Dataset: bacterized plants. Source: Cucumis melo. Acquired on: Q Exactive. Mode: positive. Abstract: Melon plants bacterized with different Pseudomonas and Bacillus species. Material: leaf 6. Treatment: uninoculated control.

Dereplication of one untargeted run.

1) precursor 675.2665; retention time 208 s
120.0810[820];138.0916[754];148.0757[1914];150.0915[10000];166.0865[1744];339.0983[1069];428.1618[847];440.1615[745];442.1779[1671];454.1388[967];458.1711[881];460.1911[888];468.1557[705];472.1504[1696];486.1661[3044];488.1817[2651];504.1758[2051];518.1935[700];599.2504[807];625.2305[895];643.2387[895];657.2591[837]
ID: Ion C35H39N4O10+, likely [M+H]+ of C35H38N4O10; structure open. Confidence 0.97.
Assigned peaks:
- 120.0810 C8H10N+
- 138.0916 C8H12NO+
- 148.0757 C9H10NO+
- 150.0915 C9H12NO+
- 166.0865 C9H12NO2+
- 339.0983 C18H15N2O5+
- 428.1618 C25H22N3O4+
- 440.1615 C26H22N3O4+
- 454.1388 C26H20N3O5+
- 458.1711 C26H24N3O5+
- 468.1557 C27H22N3O5+
- 472.1504 C26H22N3O6+
- 486.1661 C27H24N3O6+
- 488.1817 C27H26N3O6+
- 504.1758 C27H26N3O7+
- 518.1935 C28H28N3O7+
- 599.2504 C33H35N4O7+ loss of C2H4O3
- 625.2305 C34H33N4O8+ loss of CH6O2
- 643.2387 C34H35N4O9+ loss of CH4O

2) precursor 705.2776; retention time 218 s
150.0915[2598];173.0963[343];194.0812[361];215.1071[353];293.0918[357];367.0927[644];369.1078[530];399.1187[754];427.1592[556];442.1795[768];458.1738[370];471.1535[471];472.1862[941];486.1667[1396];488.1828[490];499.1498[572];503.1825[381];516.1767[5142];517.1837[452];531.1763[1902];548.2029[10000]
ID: Not annotated.

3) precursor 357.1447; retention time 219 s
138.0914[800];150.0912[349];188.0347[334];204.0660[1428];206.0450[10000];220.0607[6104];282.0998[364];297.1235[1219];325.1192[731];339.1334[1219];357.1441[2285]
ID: The ion is C19H21N2O5+. Confidence 0.93.
Assigned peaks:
- 138.0914 C8H12NO+
- 204.0660 C11H10NO3+
- 206.0450 C10H8NO4+
- 220.0607 C11H10NO4+
- 297.1235 C17H17N2O3+ loss of C2H4O2
- 325.1192 C18H17N2O4+ loss of CH4O
- 339.1334 C19H19N2O4+ loss of H2O
- 357.1441 C19H21N2O5+ precursor

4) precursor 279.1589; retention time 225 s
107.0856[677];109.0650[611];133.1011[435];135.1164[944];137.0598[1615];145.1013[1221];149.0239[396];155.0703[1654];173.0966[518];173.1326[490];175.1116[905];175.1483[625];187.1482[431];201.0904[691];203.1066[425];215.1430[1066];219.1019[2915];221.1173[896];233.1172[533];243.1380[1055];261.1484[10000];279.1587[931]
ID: Ion C16H23O4+, likely [M+H]+ of C16H22O4; structure open. Confidence 0.98.
Assigned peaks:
- 107.0856 C8H11+
- 109.0650 C7H9O+
- 133.1011 C10H13+
- 135.1164 C10H15+
- 137.0598 C8H9O2+
- 145.1013 C11H13+
- 155.0703 C8H11O3+
- 173.0966 C12H13O+
- 173.1326 C13H17+
- 175.1116 C12H15O+
- 175.1483 C13H19+
- 187.1482 C14H19+ loss of C2H4O4
- 201.0904 C13H13O2+ loss of C3H10O2
- 203.1066 C13H15O2+ loss of C3H8O2
- 215.1430 C15H19O+ loss of CH2O2 + H2O
- 219.1019 C13H15O3+ loss of C3H8O
- 221.1173 C13H17O3+ loss of C3H6O
- 233.1172 C14H17O3+ loss of C2H6O
- 243.1380 C16H19O2+ loss of 2 H2O
- 261.1484 C16H21O3+ loss of H2O
- 279.1587 C16H23O4+ precursor

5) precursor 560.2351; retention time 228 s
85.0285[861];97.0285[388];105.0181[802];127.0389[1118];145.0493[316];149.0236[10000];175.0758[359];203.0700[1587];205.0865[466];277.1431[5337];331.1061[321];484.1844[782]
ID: Ion C25H38NO13+, likely [M+NH4]+ of C25H34O13; structure open. Confidence 0.94.
Assigned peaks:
- 85.0285 C4H5O2+
- 105.0181 C3H5O4+
- 127.0389 C6H7O3+
- 149.0236 C8H5O3+
- 203.0700 C12H11O3+
- 205.0865 C12H13O3+
- 277.1431 C16H21O4+

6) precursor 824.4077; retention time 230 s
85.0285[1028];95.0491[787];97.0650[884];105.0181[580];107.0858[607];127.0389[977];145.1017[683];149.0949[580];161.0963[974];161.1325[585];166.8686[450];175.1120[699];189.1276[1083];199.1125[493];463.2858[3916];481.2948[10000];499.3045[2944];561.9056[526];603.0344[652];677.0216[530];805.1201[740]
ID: Ion C41H62NO16+, likely [M+NH4]+ of C41H58O16; structure open. Confidence 0.95.
Structure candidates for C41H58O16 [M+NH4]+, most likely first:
- CC(=O)OC(C)(C)C=CC(=O)C(C)(O)C1C(O)CC2(C)C3CC=C4C(CC(OC5OC(COC(=O)CC(=O)O)C(O)C(O)C5O)C(=O)C4(C)C)C3(C)C(=O)CC12C (in silico) (21%)
- other (79%)
Assigned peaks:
- 85.0285 C4H5O2+
- 95.0491 C6H7O+
- 97.0650 C6H9O+
- 105.0181 C3H5O4+
- 107.0858 C8H11+
- 127.0389 C6H7O3+
- 145.1017 C11H13+
- 161.0963 C11H13O+
- 161.1325 C12H17+
- 175.1120 C12H15O+
- 189.1276 C13H17O+
- 199.1125 C14H15O+
- 463.2858 C30H39O4+
- 481.2948 C30H41O5+
- 499.3045 C30H43O6+

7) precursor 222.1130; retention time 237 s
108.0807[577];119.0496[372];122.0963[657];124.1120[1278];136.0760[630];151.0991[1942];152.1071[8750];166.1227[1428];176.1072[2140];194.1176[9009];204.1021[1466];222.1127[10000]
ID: Ion C12H16NO3+, likely [M+H]+ of C12H15NO3; structure open. Confidence 0.91.
Assigned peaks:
- 108.0807 C7H10N+
- 119.0496 C8H7O+
- 122.0963 C8H12N+
- 124.1120 C8H14N+ loss of C4H2O3
- 136.0760 C8H10NO+ loss of C4H6O2
- 151.0991 C9H13NO+•
- 152.1071 C9H14NO+ loss of C3H2O2
- 166.1227 C10H16NO+ loss of C2O2
- 176.1072 C11H14NO+ loss of CH2O2
- 194.1176 C11H16NO2+ loss of CO
- 204.1021 C12H14NO2+ loss of H2O
- 222.1127 C12H16NO3+ precursor

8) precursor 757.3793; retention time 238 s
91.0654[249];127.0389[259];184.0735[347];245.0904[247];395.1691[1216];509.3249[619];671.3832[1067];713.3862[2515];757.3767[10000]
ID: Ion C39H58NaO13+, likely [M+Na]+ of C39H58O13; structure open. Confidence 0.90.
Assigned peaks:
- 127.0389 C6H7O3+
- 184.0735 C9H12O4+•
- 713.3862 C38H58NaO11+ loss of CO2
- 757.3767 C39H58NaO13+ precursor

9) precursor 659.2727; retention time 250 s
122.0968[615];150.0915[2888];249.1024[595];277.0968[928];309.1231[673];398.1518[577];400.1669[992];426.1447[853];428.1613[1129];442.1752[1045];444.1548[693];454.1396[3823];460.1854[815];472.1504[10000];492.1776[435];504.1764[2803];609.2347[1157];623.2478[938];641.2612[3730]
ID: Ion C35H39N4O9+, likely [M+H]+ of C35H38N4O9; structure open. Class: Tetrapyrroles and derivatives. Confidence 1.00.
Assigned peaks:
- 122.0968 C8H12N+
- 150.0915 C9H12NO+
- 249.1024 C16H13N2O+
- 277.0968 C17H13N2O2+
- 309.1231 C18H17N2O3+
- 426.1447 C25H20N3O4+
- 428.1613 C25H22N3O4+
- 442.1752 C26H24N3O4+
- 444.1548 C25H22N3O5+
- 454.1396 C26H20N3O5+
- 460.1854 C26H26N3O5+
- 472.1504 C26H22N3O6+
- 492.1776 C26H26N3O7+
- 504.1764 C27H26N3O7+
- 609.2347 C34H33N4O7+ loss of CH6O2
- 623.2478 C35H35N4O7+ loss of 2 H2O
- 641.2612 C35H37N4O8+ loss of H2O

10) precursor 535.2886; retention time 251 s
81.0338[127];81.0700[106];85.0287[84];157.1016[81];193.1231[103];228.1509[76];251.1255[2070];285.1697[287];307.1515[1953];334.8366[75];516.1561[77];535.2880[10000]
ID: Ion C27H44NaO9+, likely [M+Na]+ of C27H44O9; structure open. Confidence 0.97.
Assigned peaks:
- 81.0338 C5H5O+
- 81.0700 C6H9+
- 85.0287 C4H5O2+
- 193.1231 C12H17O2+
- 251.1255 C12H20NaO4+
- 285.1697 C15H25O5+
- 307.1515 C15H24NaO5+
- 535.2880 C27H44NaO9+ precursor

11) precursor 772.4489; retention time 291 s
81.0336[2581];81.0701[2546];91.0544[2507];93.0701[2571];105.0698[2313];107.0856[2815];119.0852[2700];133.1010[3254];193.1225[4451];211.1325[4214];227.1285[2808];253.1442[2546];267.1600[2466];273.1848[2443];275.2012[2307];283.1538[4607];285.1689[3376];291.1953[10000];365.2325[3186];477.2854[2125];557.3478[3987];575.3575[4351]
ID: Ion C39H66NO14+, likely [M+NH4]+ of C39H62O14; structure open. Confidence 0.92.
Assigned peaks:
- 81.0336 C5H5O+
- 81.0701 C6H9+
- 91.0544 C7H7+
- 93.0701 C7H9+
- 105.0698 C8H9+
- 107.0856 C8H11+
- 119.0852 C9H11+
- 133.1010 C10H13+
- 193.1225 C12H17O2+
- 211.1325 C12H19O3+
- 227.1285 C12H19O4+
- 253.1442 C14H21O4+
- 267.1600 C15H23O4+
- 273.1848 C18H25O2+
- 275.2012 C18H27O2+
- 283.1538 C15H23O5+
- 285.1689 C15H25O5+
- 291.1953 C18H27O3+
- 365.2325 C21H33O5+
- 477.2854 C27H41O7+
- 575.3575 C33H51O8+

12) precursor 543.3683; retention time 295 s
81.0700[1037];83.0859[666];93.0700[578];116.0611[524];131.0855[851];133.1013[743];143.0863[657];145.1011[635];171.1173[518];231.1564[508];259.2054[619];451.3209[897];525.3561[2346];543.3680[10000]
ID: The ion is C33H51O6+. Confidence 0.98.
Assigned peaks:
- 81.0700 C6H9+
- 83.0859 C6H11+
- 93.0700 C7H9+
- 131.0855 C10H11+
- 133.1013 C10H13+
- 143.0863 C11H11+
- 145.1011 C11H13+
- 171.1173 C13H15+
- 259.2054 C18H27O+
- 451.3209 C30H43O3+ loss of C3H8O3
- 525.3561 C33H49O5+ loss of H2O
- 543.3680 C33H51O6+ precursor

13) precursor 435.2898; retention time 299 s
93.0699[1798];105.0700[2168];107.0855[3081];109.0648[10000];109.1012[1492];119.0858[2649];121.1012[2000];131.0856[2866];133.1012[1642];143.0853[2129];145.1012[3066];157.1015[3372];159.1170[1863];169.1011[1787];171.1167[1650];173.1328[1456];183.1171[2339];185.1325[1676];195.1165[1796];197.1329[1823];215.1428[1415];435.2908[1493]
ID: The ion is C29H39O3+. Confidence 0.93.
Assigned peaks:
- 93.0699 C7H9+
- 105.0700 C8H9+
- 107.0855 C8H11+
- 109.0648 C7H9O+
- 109.1012 C8H13+
- 119.0858 C9H11+
- 121.1012 C9H13+
- 131.0856 C10H11+
- 133.1012 C10H13+
- 143.0853 C11H11+
- 145.1012 C11H13+
- 157.1015 C12H13+
- 159.1170 C12H15+
- 169.1011 C13H13+
- 171.1167 C13H15+
- 173.1328 C13H17+
- 183.1171 C14H15+
- 185.1325 C14H17+
- 195.1165 C15H15+
- 197.1329 C15H17+
- 215.1428 C15H19O+
- 435.2908 C29H39O3+ precursor

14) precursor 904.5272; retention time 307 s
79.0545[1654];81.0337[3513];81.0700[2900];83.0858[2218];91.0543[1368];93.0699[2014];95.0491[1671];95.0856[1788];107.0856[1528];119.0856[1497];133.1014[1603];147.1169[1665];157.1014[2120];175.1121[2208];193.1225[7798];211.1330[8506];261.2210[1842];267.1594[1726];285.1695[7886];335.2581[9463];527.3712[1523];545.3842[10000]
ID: Ion C45H78NO17+, likely [M+NH4]+ of C45H74O17; structure open. Confidence 0.96.
Assigned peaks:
- 79.0545 C6H7+
- 81.0337 C5H5O+
- 81.0700 C6H9+
- 83.0858 C6H11+
- 91.0543 C7H7+
- 93.0699 C7H9+
- 95.0491 C6H7O+
- 95.0856 C7H11+
- 107.0856 C8H11+
- 119.0856 C9H11+
- 133.1014 C10H13+
- 147.1169 C11H15+
- 157.1014 C12H13+
- 175.1121 C12H15O+
- 193.1225 C12H17O2+
- 211.1330 C12H19O3+
- 261.2210 C18H29O+
- 267.1594 C15H23O4+
- 285.1695 C15H25O5+
- 335.2581 C21H35O3+
- 527.3712 C33H51O5+
- 545.3842 C33H53O6+

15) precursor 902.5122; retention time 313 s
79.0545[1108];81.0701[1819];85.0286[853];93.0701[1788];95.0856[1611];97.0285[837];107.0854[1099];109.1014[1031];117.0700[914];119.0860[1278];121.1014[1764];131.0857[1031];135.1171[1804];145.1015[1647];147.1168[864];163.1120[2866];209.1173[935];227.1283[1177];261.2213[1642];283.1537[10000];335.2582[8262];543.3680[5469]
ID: Ion C45H76NO17+, likely [M+NH4]+ of C45H72O17; structure open. Confidence 0.93.
Assigned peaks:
- 79.0545 C6H7+
- 81.0701 C6H9+
- 85.0286 C4H5O2+
- 93.0701 C7H9+
- 95.0856 C7H11+
- 97.0285 C5H5O2+
- 107.0854 C8H11+
- 109.1014 C8H13+
- 117.0700 C9H9+
- 119.0860 C9H11+
- 121.1014 C9H13+
- 131.0857 C10H11+
- 135.1171 C10H15+
- 145.1015 C11H13+
- 147.1168 C11H15+
- 163.1120 C11H15O+
- 209.1173 C12H17O3+
- 227.1283 C12H19O4+
- 261.2213 C18H29O+
- 283.1537 C15H23O5+
- 335.2582 C21H35O3+
- 543.3680 C33H51O6+

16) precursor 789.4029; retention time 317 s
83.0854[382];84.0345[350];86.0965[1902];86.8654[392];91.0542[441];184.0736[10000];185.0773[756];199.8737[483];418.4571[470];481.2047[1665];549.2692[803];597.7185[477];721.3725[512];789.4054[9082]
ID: Unknown.

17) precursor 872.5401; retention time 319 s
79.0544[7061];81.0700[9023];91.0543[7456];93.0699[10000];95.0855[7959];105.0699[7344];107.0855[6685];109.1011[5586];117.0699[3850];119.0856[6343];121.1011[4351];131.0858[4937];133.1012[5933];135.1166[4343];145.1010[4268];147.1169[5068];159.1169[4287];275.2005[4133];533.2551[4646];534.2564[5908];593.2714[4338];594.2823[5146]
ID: Precursor ion composition C45H78NO15+; no structure assigned.
Assigned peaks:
- 79.0544 C6H7+
- 81.0700 C6H9+
- 91.0543 C7H7+
- 93.0699 C7H9+
- 95.0855 C7H11+
- 105.0699 C8H9+
- 107.0855 C8H11+
- 109.1011 C8H13+
- 117.0699 C9H9+
- 119.0856 C9H11+
- 121.1011 C9H13+
- 131.0858 C10H11+
- 133.1012 C10H13+
- 135.1166 C10H15+
- 145.1010 C11H13+
- 147.1169 C11H15+
- 159.1169 C12H15+
- 275.2005 C18H27O2+
- 534.2564 C24H40NO12+

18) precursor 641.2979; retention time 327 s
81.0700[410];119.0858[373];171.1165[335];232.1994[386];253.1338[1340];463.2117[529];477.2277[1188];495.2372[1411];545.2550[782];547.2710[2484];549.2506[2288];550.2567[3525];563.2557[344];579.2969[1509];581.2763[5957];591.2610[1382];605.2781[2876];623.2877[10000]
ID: Ion C36H41N4O7+, likely [M+H]+ of C36H40N4O7; structure open. Class: Tetrapyrroles and derivatives. Confidence 0.95.
Assigned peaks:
- 81.0700 C6H9+
- 253.1338 C16H17N2O+
- 549.2506 C33H33N4O4+ loss of C3H8O3
- 550.2567 C30H36N3O7+ loss of C6H5N
- 579.2969 C35H39N4O4+ loss of CH2O3
- 581.2763 C34H37N4O5+ loss of C2H4O2
- 591.2610 C35H35N4O5+ loss of CH6O2
- 605.2781 C36H37N4O5+ loss of 2 H2O
- 623.2877 C36H39N4O6+ loss of H2O

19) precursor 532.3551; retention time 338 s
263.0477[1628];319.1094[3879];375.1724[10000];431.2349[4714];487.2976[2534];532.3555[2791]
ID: Not annotated.

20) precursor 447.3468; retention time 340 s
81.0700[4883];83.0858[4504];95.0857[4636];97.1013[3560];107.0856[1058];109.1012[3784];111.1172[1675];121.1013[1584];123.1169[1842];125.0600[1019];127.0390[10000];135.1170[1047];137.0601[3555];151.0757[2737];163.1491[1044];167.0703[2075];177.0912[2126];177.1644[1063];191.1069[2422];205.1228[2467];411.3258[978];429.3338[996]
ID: The ion is C28H47O4+. Confidence 0.99.
Assigned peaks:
- 81.0700 C6H9+
- 83.0858 C6H11+
- 95.0857 C7H11+
- 97.1013 C7H13+
- 107.0856 C8H11+
- 109.1012 C8H13+
- 111.1172 C8H15+
- 121.1013 C9H13+
- 123.1169 C9H15+
- 125.0600 C7H9O2+
- 127.0390 C6H7O3+
- 135.1170 C10H15+
- 137.0601 C8H9O2+
- 151.0757 C9H11O2+
- 163.1491 C12H19+
- 167.0703 C9H11O3+
- 177.0912 C11H13O2+
- 177.1644 C13H21+
- 191.1069 C12H15O2+
- 205.1228 C13H17O2+
- 411.3258 C28H43O2+ loss of 2 H2O

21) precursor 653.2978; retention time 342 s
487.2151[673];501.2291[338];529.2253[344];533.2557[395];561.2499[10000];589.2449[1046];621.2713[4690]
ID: Ion C37H41N4O7+, likely [M+H]+ of C37H40N4O7; structure open. Confidence 0.96.
Structure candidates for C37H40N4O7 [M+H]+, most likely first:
- C=Cc1c2[nH]c(c1C)C=C1N=C(C(=C(O)C(=O)OC)C3=NC(=CC4=NC(=C2)C(C)=C4CC)C(C)=C3C(=O)OC)C(CCC(=O)OC)C1C (14%)
- C=Cc1c(C)c2cc3nc(c4c5nc(cc6[nH]c(cc1[nH]2)c(C)c6CC)C(C)=C5C(=O)OC4(OC)C(=O)OC)C(CCC(=O)OC)C3C (8%)
- other (78%)
Assigned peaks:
- 561.2499 C34H33N4O4+ loss of C3H8O3
- 589.2449 C35H33N4O5+ loss of C2H8O2
- 621.2713 C36H37N4O6+ loss of CH4O

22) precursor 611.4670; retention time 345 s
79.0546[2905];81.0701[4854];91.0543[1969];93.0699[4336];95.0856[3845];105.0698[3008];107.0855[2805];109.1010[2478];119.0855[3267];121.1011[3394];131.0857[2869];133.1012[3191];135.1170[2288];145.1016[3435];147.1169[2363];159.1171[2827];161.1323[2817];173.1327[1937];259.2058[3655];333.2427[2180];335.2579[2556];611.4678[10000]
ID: The ion is C39H63O5+. Confidence 0.99.
Assigned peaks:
- 79.0546 C6H7+
- 81.0701 C6H9+
- 91.0543 C7H7+
- 93.0699 C7H9+
- 95.0856 C7H11+
- 105.0698 C8H9+
- 107.0855 C8H11+
- 109.1010 C8H13+
- 119.0855 C9H11+
- 121.1011 C9H13+
- 131.0857 C10H11+
- 133.1012 C10H13+
- 135.1170 C10H15+
- 145.1016 C11H13+
- 147.1169 C11H15+
- 159.1171 C12H15+
- 161.1323 C12H17+
- 173.1327 C13H17+
- 259.2058 C18H27O+
- 333.2427 C21H33O3+
- 335.2579 C21H35O3+
- 611.4678 C39H63O5+ precursor

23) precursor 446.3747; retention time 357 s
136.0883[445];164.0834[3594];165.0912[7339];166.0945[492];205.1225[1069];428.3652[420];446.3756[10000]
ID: Ion C27H48N3O2+; neutral C27H47N3O2, RDBE 6; structure open.
Assigned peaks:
- 164.0834 C10H12O2+•
- 165.0912 C10H13O2+
- 205.1225 C13H17O2+
- 428.3652 C27H46N3O+ loss of H2O
- 446.3756 C27H48N3O2+ precursor

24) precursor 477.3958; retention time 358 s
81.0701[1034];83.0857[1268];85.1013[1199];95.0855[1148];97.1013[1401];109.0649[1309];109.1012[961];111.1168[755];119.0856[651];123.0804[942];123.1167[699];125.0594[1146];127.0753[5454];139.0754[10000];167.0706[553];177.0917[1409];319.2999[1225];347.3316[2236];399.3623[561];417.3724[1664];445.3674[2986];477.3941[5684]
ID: The ion is C30H53O4+. Confidence 0.99.
Assigned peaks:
- 81.0701 C6H9+
- 83.0857 C6H11+
- 85.1013 C6H13+
- 95.0855 C7H11+
- 97.1013 C7H13+
- 109.0649 C7H9O+
- 109.1012 C8H13+
- 111.1168 C8H15+
- 119.0856 C9H11+
- 123.0804 C8H11O+
- 123.1167 C9H15+
- 125.0594 C7H9O2+
- 127.0753 C7H11O2+
- 139.0754 C8H11O2+
- 167.0706 C9H11O3+
- 177.0917 C11H13O2+
- 319.2999 C22H39O+
- 347.3316 C24H43O+
- 399.3623 C28H47O+ loss of C2H6O3
- 417.3724 C28H49O2+ loss of C2H4O2
- 445.3674 C29H49O3+ loss of CH4O
- 477.3941 C30H53O4+ precursor

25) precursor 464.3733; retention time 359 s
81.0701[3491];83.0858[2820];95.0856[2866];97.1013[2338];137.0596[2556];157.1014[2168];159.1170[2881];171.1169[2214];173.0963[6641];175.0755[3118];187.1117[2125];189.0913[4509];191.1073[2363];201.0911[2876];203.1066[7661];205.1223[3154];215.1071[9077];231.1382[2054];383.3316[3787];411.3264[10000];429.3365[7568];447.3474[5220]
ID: The ion is C28H50NO4+. Confidence 1.00.
Assigned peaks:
- 81.0701 C6H9+
- 83.0858 C6H11+
- 95.0856 C7H11+
- 97.1013 C7H13+
- 137.0596 C8H9O2+
- 157.1014 C12H13+
- 159.1170 C12H15+
- 171.1169 C13H15+
- 173.0963 C12H13O+
- 175.0755 C11H11O2+
- 187.1117 C13H15O+
- 189.0913 C12H13O2+
- 191.1073 C12H15O2+
- 201.0911 C13H13O2+
- 203.1066 C13H15O2+
- 205.1223 C13H17O2+
- 215.1071 C14H15O2+
- 231.1382 C15H19O2+
- 383.3316 C27H43O+ loss of CH7NO3
- 411.3264 C28H43O2+ loss of 2 H2O + NH3
- 429.3365 C28H45O3+ loss of H2O + NH3
- 447.3474 C28H47O4+ loss of NH3
